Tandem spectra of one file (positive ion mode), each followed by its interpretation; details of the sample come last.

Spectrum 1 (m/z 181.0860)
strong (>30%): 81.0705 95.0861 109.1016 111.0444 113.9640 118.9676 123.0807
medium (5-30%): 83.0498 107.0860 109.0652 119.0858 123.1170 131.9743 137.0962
Composition C10H13O3+; not identified further. (p = 1.00). tR 580 s.
Peak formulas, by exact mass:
137.0962 C9H13O+ (CO2 lost)
123.0807 C8H11O+ (C2H2O2 lost)
119.0858 C9H11+ (CH2O3 lost)
111.0444 C6H7O2+ (C4H6O lost)
109.1016 C8H13+ (C2O3 lost)
109.0652 C7H9O+ (C3H4O2 lost)
107.0860 C8H11+ (C2H2O3 lost)
95.0861 C7H11+ (C3H2O3 lost)
83.0498 C5H7O+ (C5H6O2 lost)
81.0705 C6H9+

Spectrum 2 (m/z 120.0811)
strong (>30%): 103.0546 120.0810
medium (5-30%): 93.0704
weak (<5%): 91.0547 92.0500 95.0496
[M+H-H2O]+ of Phenylethanolamine (C8H11NO); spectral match. NCC(O)c1ccccc1 Isomers are not excluded. Belongs to Organic nitrogen compounds / Organonitrogen compounds. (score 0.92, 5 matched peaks). tR 561 s.
Peak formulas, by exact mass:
120.0810 C8H10N+ (precursor)
103.0546 C8H7+ (NH3 lost)
93.0704 C7H9+ (HCN lost)
91.0547 C7H7+ benzyl/tropylium

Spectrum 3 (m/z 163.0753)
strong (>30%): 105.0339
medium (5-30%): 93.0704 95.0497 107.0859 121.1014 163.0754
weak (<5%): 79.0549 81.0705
Composition C10H11O2+; not identified further. (p = 1.00). tR 577 s.
Peak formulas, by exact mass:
163.0754 C10H11O2+ (precursor)
107.0859 C8H11+ (C2O2 lost)
105.0339 C7H5O+ (C3H6O lost)
95.0497 C6H7O+ (C4H4O lost)
93.0704 C7H9+ (C3H2O2 lost)
81.0705 C6H9+ (C4H2O2 lost)
79.0549 C6H7+ (C4H4O2 lost)

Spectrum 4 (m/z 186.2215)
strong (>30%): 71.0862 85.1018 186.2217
Composition C12H28N+; not identified further. Class: Organonitrogen compounds. (p = 1.00). tR 567 s.
Peak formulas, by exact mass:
186.2217 C12H28N+ (precursor)
85.1018 C6H13+
71.0862 C5H11+

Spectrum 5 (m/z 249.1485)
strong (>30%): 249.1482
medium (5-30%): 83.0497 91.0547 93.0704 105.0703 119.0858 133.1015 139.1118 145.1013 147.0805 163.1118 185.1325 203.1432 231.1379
C15H21O3+; most likely C15H20O3 as [M+H]+. No structure assigned. (p = 0.97). tR 568 s.
Peak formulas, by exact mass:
249.1482 C15H21O3+ (precursor)
231.1379 C15H19O2+ (H2O lost)
203.1432 C14H19O+ (CH2O2 lost)
185.1325 C14H17+ (CH2O2 + H2O lost)
163.1118 C11H15O+ (C4H6O2 lost)
147.0805 C10H11O+
145.1013 C11H13+
139.1118 C9H15O+
133.1015 C10H13+
119.0858 C9H11+
105.0703 C8H9+
93.0704 C7H9+
91.0547 C7H7+
83.0497 C5H7O+

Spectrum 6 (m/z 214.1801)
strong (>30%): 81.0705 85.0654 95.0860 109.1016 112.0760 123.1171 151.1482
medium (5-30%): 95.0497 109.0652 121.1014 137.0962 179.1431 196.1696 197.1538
Composition C12H24NO2+; not identified further. (p = 0.98). tR 573 s.
Peak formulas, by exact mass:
197.1538 C12H21O2+ (NH3 lost)
196.1696 C12H22NO+ (H2O lost)
179.1431 C12H19O+ (H2O + NH3 lost)
151.1482 C11H19+ (CH5NO2 lost)
137.0962 C9H13O+ (C3H11NO lost)
123.1171 C9H15+ (C3H9NO2 lost)
121.1014 C9H13+ (C3H11NO2 lost)
112.0760 C6H10NO+
109.1016 C8H13+
109.0652 C7H9O+
95.0860 C7H11+
95.0497 C6H7O+
85.0654 C5H9O+
81.0705 C6H9+

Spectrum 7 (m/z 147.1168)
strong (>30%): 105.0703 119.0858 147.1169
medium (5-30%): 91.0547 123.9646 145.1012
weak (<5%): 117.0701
Composition C11H15+; not identified further. (p = 1.00). tR 569 s.
Peak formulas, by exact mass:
147.1169 C11H15+ (precursor)
119.0858 C9H11+ (C2H4 lost)
117.0701 C9H9+ (C2H6 lost)
105.0703 C8H9+ (C3H6 lost)
91.0547 C7H7+ (C4H8 lost)

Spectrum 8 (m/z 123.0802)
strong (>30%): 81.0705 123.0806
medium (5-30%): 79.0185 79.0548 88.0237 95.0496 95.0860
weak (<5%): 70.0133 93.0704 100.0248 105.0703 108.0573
Composition C8H11O+; not identified further. (p = 1.00). tR 563 s.
Peak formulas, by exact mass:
123.0806 C8H11O+ (precursor)
105.0703 C8H9+ (H2O lost)
95.0860 C7H11+ (CO lost)
95.0496 C6H7O+ (C2H4 lost)
93.0704 C7H9+ (CH2O lost)
81.0705 C6H9+ (C2H2O lost)
79.0548 C6H7+ (C2H4O lost)
79.0185 C5H3O+ (C3H8 lost)

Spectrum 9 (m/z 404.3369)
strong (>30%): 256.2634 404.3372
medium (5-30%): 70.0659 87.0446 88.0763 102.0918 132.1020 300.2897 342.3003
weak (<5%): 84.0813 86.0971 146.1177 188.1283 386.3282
Tentative composition C22H46NO5+. (p = 0.78). tR 583 s.
Peak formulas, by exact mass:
404.3372 C22H46NO5+ (precursor)
386.3282 C22H44NO4+ (H2O lost)
342.3003 C20H40NO3+ (C2H6O2 lost)
300.2897 C18H38NO2+
256.2634 C16H34NO+
188.1283 C9H18NO3+
146.1177 C7H16NO2+
132.1020 C6H14NO2+
102.0918 C5H12NO+
88.0763 C4H10NO+
87.0446 C4H7O2+
86.0971 C5H12N+
84.0813 C5H10N+
70.0659 C4H8N+

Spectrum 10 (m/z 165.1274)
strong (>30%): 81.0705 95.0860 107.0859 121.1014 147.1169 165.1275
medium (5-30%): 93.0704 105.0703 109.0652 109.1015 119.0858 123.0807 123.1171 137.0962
Composition C11H17O+; not identified further. Class: Organooxygen compounds. (p = 1.00). tR 569 s.
Peak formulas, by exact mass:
165.1275 C11H17O+ (precursor)
147.1169 C11H15+ (H2O lost)
137.0962 C9H13O+ (C2H4 lost)
123.1171 C9H15+ (C2H2O lost)
123.0807 C8H11O+ (C3H6 lost)
121.1014 C9H13+ (C2H4O lost)
119.0858 C9H11+ (C2H6O lost)
109.1015 C8H13+ (C3H4O lost)
109.0652 C7H9O+ (C4H8 lost)
107.0859 C8H11+ (C3H6O lost)
105.0703 C8H9+ (C3H8O lost)
95.0860 C7H11+ (C4H6O lost)
93.0704 C7H9+ (C4H8O lost)
81.0705 C6H9+ (C5H8O lost)

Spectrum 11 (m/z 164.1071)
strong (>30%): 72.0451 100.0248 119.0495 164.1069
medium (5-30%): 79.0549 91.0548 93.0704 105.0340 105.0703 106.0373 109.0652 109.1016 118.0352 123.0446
C10H14NO+; most likely C10H13NO as [M+H]+. No structure assigned. (p = 0.94). tR 578 s.
Peak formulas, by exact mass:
164.1069 C10H14NO+ (precursor)
119.0495 C8H7O+ (C2H7N lost)
109.1016 C8H13+ (C2HNO lost)
109.0652 C7H9O+ (C3H5N lost)
105.0703 C8H9+ (C2H5NO lost)
105.0340 C7H5O+ (C3H9N lost)
93.0704 C7H9+ (C3H5NO lost)
91.0548 C7H7+ (C3H7NO lost)
79.0549 C6H7+ (C4H7NO lost)
72.0451 C3H6NO+ (C7H8 lost)

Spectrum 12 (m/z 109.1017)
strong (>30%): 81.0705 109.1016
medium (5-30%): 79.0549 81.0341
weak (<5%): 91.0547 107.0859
Composition C8H13+; not identified further. (p = 0.98). tR 564 s.
Peak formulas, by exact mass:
109.1016 C8H13+ (precursor)
81.0705 C6H9+ (C2H4 lost)
79.0549 C6H7+ (C2H6 lost)

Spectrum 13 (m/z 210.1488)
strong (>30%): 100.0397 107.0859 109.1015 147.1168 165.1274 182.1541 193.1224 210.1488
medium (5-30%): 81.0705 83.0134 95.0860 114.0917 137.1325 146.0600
Composition C12H20NO2+; not identified further. (p = 0.93). tR 569 s.
Peak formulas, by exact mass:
210.1488 C12H20NO2+ (precursor)
193.1224 C12H17O2+ (NH3 lost)
182.1541 C11H20NO+ (CO lost)
165.1274 C11H17O+ (CH3NO lost)
147.1168 C11H15+ (CH5NO2 lost)
137.1325 C10H17+ (C2H3NO2 lost)
114.0917 C6H12NO+ (C6H8O lost)
109.1015 C8H13+
107.0859 C8H11+
100.0397 C4H6NO2+
95.0860 C7H11+
83.0134 C4H3O2+
81.0705 C6H9+

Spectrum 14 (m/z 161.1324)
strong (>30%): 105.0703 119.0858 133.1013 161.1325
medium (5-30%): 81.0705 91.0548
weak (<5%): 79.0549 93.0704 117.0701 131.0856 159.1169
Composition C12H17+; not identified further. (p = 0.99). tR 572 s.
Peak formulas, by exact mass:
161.1325 C12H17+ (precursor)
133.1013 C10H13+ (C2H4 lost)
131.0856 C10H11+ (C2H6 lost)
119.0858 C9H11+ (C3H6 lost)
117.0701 C9H9+ (C3H8 lost)
105.0703 C8H9+ (C4H8 lost)
93.0704 C7H9+ (C5H8 lost)
91.0548 C7H7+ (C5H10 lost)
81.0705 C6H9+ (C6H8 lost)
79.0549 C6H7+ (C6H10 lost)

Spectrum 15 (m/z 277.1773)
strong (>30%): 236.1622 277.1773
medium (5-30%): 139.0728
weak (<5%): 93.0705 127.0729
Unassigned. tR 574 s.

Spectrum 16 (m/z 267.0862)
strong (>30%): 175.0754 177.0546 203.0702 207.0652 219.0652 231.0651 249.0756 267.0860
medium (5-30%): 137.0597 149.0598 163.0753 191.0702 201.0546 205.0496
Composition C13H15O6+; not identified further. (p = 1.00). tR 557 s.
Peak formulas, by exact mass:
267.0860 C13H15O6+ (precursor)
249.0756 C13H13O5+ (H2O lost)
231.0651 C13H11O4+ (2 H2O lost)
219.0652 C12H11O4+ (CH4O2 lost)
207.0652 C11H11O4+ (C2H4O2 lost)
205.0496 C11H9O4+ (C2H6O2 lost)
203.0702 C12H11O3+ (CH2O2 + H2O lost)
201.0546 C12H9O3+ (CH6O3 lost)
191.0702 C11H11O3+ (C2H4O3 lost)
177.0546 C10H9O3+ (C3H6O3 lost)
175.0754 C11H11O2+ (C2H4O4 lost)
163.0753 C10H11O2+
149.0598 C9H9O2+
137.0597 C8H9O2+

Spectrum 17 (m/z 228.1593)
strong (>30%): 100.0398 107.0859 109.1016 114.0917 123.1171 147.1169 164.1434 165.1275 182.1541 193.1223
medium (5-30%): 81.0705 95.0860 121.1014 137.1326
Composition C12H22NO3+; not identified further. (p = 1.00). tR 568 s.
Peak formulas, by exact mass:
193.1223 C12H17O2+ (H2O + NH3 lost)
182.1541 C11H20NO+ (CH2O2 lost)
165.1275 C11H17O+ (CH5NO2 lost)
164.1434 C11H18N+ (CH2O2 + H2O lost)
147.1169 C11H15+ (CH7NO3 lost)
137.1326 C10H17+ (C2H5NO3 lost)
123.1171 C9H15+
121.1014 C9H13+
114.0917 C6H12NO+
109.1016 C8H13+
107.0859 C8H11+
100.0398 C4H6NO2+
95.0860 C7H11+
81.0705 C6H9+

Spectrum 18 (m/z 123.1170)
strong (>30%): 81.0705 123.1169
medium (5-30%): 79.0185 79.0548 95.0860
Composition C9H15+; not identified further. (p = 1.00). tR 569 s.
Peak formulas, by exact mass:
123.1169 C9H15+ (precursor)
95.0860 C7H11+ (C2H4 lost)
81.0705 C6H9+ (C3H6 lost)
79.0548 C6H7+ (C3H8 lost)

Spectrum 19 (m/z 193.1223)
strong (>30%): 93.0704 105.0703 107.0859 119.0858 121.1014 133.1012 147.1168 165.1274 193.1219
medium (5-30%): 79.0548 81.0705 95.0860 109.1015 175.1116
Composition C12H17O2+; not identified further. (p = 1.00) May be an in-source fragment of scan 13. tR 571 s.
Peak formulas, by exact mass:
193.1219 C12H17O2+ (precursor)
175.1116 C12H15O+ (H2O lost)
165.1274 C11H17O+ (CO lost)
147.1168 C11H15+ (CH2O2 lost)
133.1012 C10H13+ (C2H4O2 lost)
121.1014 C9H13+ (C3H4O2 lost)
119.0858 C9H11+ (C3H6O2 lost)
109.1015 C8H13+ (C4H4O2 lost)
107.0859 C8H11+ (C4H6O2 lost)
105.0703 C8H9+ (C4H8O2 lost)
95.0860 C7H11+ (C5H6O2 lost)
93.0704 C7H9+
81.0705 C6H9+
79.0548 C6H7+

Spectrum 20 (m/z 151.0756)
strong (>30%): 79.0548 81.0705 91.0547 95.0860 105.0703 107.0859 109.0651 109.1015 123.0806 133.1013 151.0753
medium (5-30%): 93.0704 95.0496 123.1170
Composition C9H11O2+; not identified further. (p = 1.00). tR 565 s.
Peak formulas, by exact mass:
151.0753 C9H11O2+ (precursor)
123.0806 C8H11O+ (CO lost)
109.0651 C7H9O+ (C2H2O lost)
107.0859 C8H11+ (CO2 lost)
105.0703 C8H9+ (CH2O2 lost)
95.0860 C7H11+ (C2O2 lost)
95.0496 C6H7O+ (C3H4O lost)
93.0704 C7H9+ (C2H2O2 lost)
91.0547 C7H7+ (C2H4O2 lost)
81.0705 C6H9+ (C3H2O2 lost)
79.0548 C6H7+ (C3H4O2 lost)

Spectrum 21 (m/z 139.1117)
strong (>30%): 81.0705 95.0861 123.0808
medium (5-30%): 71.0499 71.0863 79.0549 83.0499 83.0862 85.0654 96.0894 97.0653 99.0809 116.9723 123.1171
Composition C9H15O+; not identified further. (p = 0.99). tR 577 s.
Peak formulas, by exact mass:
123.0808 C8H11O+ (CH4 lost)
99.0809 C6H11O+ (C3H4 lost)
97.0653 C6H9O+ (C3H6 lost)
95.0861 C7H11+ (C2H4O lost)
85.0654 C5H9O+ (C4H6 lost)
83.0862 C6H11+ (C3H4O lost)
83.0499 C5H7O+ (C4H8 lost)
81.0705 C6H9+ (C3H6O lost)
79.0549 C6H7+ (C3H8O lost)
71.0863 C5H11+ (C4H4O lost)
71.0499 C4H7O+ (C5H8 lost)

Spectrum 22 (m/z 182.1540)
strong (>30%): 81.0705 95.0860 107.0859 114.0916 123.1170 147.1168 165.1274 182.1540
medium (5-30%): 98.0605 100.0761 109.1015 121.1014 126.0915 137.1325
Composition C11H20NO+; not identified further. (p = 0.99). tR 568 s.
Peak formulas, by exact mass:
182.1540 C11H20NO+ (precursor)
165.1274 C11H17O+ (NH3 lost)
147.1168 C11H15+ (H2O + NH3 lost)
137.1325 C10H17+ (CH3NO lost)
126.0915 C7H12NO+ (C4H8 lost)
123.1170 C9H15+ (C2H5NO lost)
121.1014 C9H13+ (C2H7NO lost)
114.0916 C6H12NO+ (C5H8 lost)
109.1015 C8H13+ (C3H7NO lost)
107.0859 C8H11+ (C3H9NO lost)
100.0761 C5H10NO+ (C6H10 lost)
98.0605 C5H8NO+ (C6H12 lost)
95.0860 C7H11+ (C4H9NO lost)
81.0705 C6H9+

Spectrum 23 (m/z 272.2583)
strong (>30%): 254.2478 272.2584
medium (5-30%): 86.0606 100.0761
C16H34NO2+; most likely C16H33NO2 as [M+H]+. No structure assigned. (p = 0.81). tR 570 s.
Peak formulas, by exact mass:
272.2584 C16H34NO2+ (precursor)
254.2478 C16H32NO+ (H2O lost)
100.0761 C5H10NO+
86.0606 C4H8NO+
Ranked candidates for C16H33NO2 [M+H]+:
CCCCCCCCCCCCN1CCOC(O)C1 (in silico), p=0.11
not listed, p=0.89

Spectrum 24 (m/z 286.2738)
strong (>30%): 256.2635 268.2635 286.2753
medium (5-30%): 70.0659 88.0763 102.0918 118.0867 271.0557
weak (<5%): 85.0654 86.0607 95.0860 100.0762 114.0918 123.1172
Composition C17H36NO2+; not identified further. (p = 0.99). tR 575 s.
Peak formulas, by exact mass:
286.2753 C17H36NO2+ (precursor)
268.2635 C17H34NO+ (H2O lost)
256.2635 C16H34NO+ (CH2O lost)
123.1172 C9H15+
118.0867 C5H12NO2+
114.0918 C6H12NO+
102.0918 C5H12NO+
100.0762 C5H10NO+
95.0860 C7H11+
88.0763 C4H10NO+
86.0607 C4H8NO+
85.0654 C5H9O+
70.0659 C4H8N+

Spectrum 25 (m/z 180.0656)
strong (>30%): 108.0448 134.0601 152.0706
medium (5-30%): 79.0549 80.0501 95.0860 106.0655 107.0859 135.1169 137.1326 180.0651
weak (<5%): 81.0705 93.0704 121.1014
Composition C9H10NO3+; not identified further. (p = 1.00). tR 556 s.
Peak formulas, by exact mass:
180.0651 C9H10NO3+ (precursor)
152.0706 C8H10NO2+ (CO lost)
134.0601 C8H8NO+ (CH2O2 lost)
108.0448 C6H6NO+ (C3H4O2 lost)
106.0655 C7H8N+ (C2H2O3 lost)
93.0704 C7H9+ (C2HNO3 lost)
81.0705 C6H9+ (C3HNO3 lost)
80.0501 C5H6N+
79.0549 C6H7+
Ranked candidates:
alapyridaine, CC(C(=O)[O-])[n+]1cc(O)ccc1CO as [M+H-H2O]+, p=0.04
2-[2-formyl-5-(hydroxymethyl)pyrrol-1-yl]propanoic acid, CC(C(=O)O)n1c(C=O)ccc1CO as [M+H-H2O]+ (in silico), p=0.04
CC1C(=O)OCc2ccc(C=O)n21 as [M+H]+, p=0.03
not listed, p=0.89

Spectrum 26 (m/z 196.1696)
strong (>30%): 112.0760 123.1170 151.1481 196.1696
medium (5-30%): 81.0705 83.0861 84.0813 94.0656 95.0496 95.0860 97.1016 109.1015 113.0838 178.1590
Composition C12H22NO+; not identified further. (p = 1.00). tR 571 s.
Peak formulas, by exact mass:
196.1696 C12H22NO+ (precursor)
178.1590 C12H20N+ (H2O lost)
151.1481 C11H19+ (CH3NO lost)
123.1170 C9H15+ (C3H7NO lost)
112.0760 C6H10NO+ (C6H12 lost)
109.1015 C8H13+ (C4H9NO lost)
97.1016 C7H13+ (C5H9NO lost)
95.0860 C7H11+
95.0496 C6H7O+
94.0656 C6H8N+
84.0813 C5H10N+
83.0861 C6H11+
81.0705 C6H9+

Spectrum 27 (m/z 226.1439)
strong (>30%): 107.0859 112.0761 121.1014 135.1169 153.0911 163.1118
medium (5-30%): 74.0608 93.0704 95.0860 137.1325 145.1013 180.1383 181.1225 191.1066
C12H20NO3+; most likely C12H19NO3 as [M+H]+. No structure assigned. (p = 0.82). tR 560 s.
Peak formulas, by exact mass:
191.1066 C12H15O2+ (H2O + NH3 lost)
181.1225 C11H17O2+ (CH3NO lost)
180.1383 C11H18NO+ (CH2O2 lost)
163.1118 C11H15O+ (CH5NO2 lost)
153.0911 C9H13O2+ (C3H7NO lost)
145.1013 C11H13+ (CH7NO3 lost)
137.1325 C10H17+ (C2H3NO3 lost)
135.1169 C10H15+ (C2H5NO3 lost)
121.1014 C9H13+
112.0761 C6H10NO+
107.0859 C8H11+
95.0860 C7H11+
93.0704 C7H9+
74.0608 C3H8NO+

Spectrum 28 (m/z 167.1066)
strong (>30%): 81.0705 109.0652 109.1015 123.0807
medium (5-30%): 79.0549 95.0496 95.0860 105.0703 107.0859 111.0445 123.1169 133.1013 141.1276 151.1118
C10H15O2+; most likely C10H14O2 as [M+H]+. No structure assigned. (p = 0.75). tR 559 s.
Peak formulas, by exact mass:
123.1169 C9H15+ (CO2 lost)
123.0807 C8H11O+ (C2H4O lost)
111.0445 C6H7O2+ (C4H8 lost)
109.1015 C8H13+ (C2H2O2 lost)
109.0652 C7H9O+ (C3H6O lost)
107.0859 C8H11+ (C2H4O2 lost)
105.0703 C8H9+ (C2H6O2 lost)
95.0860 C7H11+ (C3H4O2 lost)
95.0496 C6H7O+ (C4H8O lost)
81.0705 C6H9+ (C4H6O2 lost)
79.0549 C6H7+ (C4H8O2 lost)

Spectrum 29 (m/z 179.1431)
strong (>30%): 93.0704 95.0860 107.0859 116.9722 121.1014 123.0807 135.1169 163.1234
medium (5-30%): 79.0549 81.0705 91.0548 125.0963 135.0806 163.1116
Composition C12H19O+; not identified further. (p = 1.00). tR 579 s.
Peak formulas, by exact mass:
163.1116 C11H15O+ (CH4 lost)
135.1169 C10H15+ (C2H4O lost)
135.0806 C9H11O+ (C3H8 lost)
125.0963 C8H13O+ (C4H6 lost)
123.0807 C8H11O+ (C4H8 lost)
121.1014 C9H13+ (C3H6O lost)
107.0859 C8H11+ (C4H8O lost)
95.0860 C7H11+ (C5H8O lost)
93.0704 C7H9+ (C5H10O lost)
91.0548 C7H7+ (C5H12O lost)
81.0705 C6H9+ (C6H10O lost)
79.0549 C6H7+

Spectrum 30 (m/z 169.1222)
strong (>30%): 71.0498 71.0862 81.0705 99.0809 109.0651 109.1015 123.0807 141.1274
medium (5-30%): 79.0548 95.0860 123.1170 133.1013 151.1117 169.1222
Composition C10H17O2+; not identified further. (p = 1.00). tR 584 s.
Peak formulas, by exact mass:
169.1222 C10H17O2+ (precursor)
151.1117 C10H15O+ (H2O lost)
141.1274 C9H17O+ (CO lost)
133.1013 C10H13+ (2 H2O lost)
123.1170 C9H15+ (CH2O2 lost)
123.0807 C8H11O+ (C2H6O lost)
109.1015 C8H13+ (C2H4O2 lost)
109.0651 C7H9O+ (C3H8O lost)
99.0809 C6H11O+ (C4H6O lost)
95.0860 C7H11+ (C3H6O2 lost)
81.0705 C6H9+ (C4H8O2 lost)
79.0548 C6H7+ (C4H10O2 lost)
71.0862 C5H11+ (C5H6O2 lost)
71.0498 C4H7O+ (C6H10O lost)

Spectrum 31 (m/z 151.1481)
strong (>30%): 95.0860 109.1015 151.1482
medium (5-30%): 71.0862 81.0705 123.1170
Composition C11H19+; not identified further. (p = 1.00). tR 571 s.
Peak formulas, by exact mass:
151.1482 C11H19+ (precursor)
123.1170 C9H15+ (C2H4 lost)
109.1015 C8H13+ (C3H6 lost)
95.0860 C7H11+ (C4H8 lost)
81.0705 C6H9+ (C5H10 lost)
71.0862 C5H11+ (C6H8 lost)

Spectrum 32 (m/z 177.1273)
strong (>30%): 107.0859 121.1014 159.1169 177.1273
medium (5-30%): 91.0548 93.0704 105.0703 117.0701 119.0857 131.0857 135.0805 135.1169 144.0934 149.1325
Composition C12H17O+; not identified further. (p = 1.00). tR 575 s.
Peak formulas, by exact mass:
177.1273 C12H17O+ (precursor)
159.1169 C12H15+ (H2O lost)
149.1325 C11H17+ (CO lost)
144.0934 C11H12+•
135.1169 C10H15+ (C2H2O lost)
135.0805 C9H11O+ (C3H6 lost)
131.0857 C10H11+ (C2H6O lost)
121.1014 C9H13+ (C3H4O lost)
119.0857 C9H11+ (C3H6O lost)
117.0701 C9H9+ (C3H8O lost)
107.0859 C8H11+ (C4H6O lost)
105.0703 C8H9+ (C4H8O lost)
93.0704 C7H9+ (C5H8O lost)
91.0548 C7H7+ (C5H10O lost)

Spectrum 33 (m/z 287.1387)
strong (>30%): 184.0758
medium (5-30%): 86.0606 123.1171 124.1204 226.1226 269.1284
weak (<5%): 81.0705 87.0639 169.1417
Formula only (level 4): C16H18N2O3, [M+H]+. tR 557 s.
Peak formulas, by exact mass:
269.1284 C16H17N2O2+ (H2O lost)
226.1226 C15H16NO+ (CH3NO2 lost)
184.0758 C12H10NO+
123.1171 C9H15+
86.0606 C4H8NO+
81.0705 C6H9+

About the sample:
The study covers: Fungi, Bacteria, Eukaryota
Preparation in this study: Sediment extracts analysed by UHPLC coupled to Q Exactive Orbitrap mass spectrometer.
Sample: method: UHPLC Q Exactive Orbitrap; material: ocean sediment
Data set: Ocean Sediments
Accession: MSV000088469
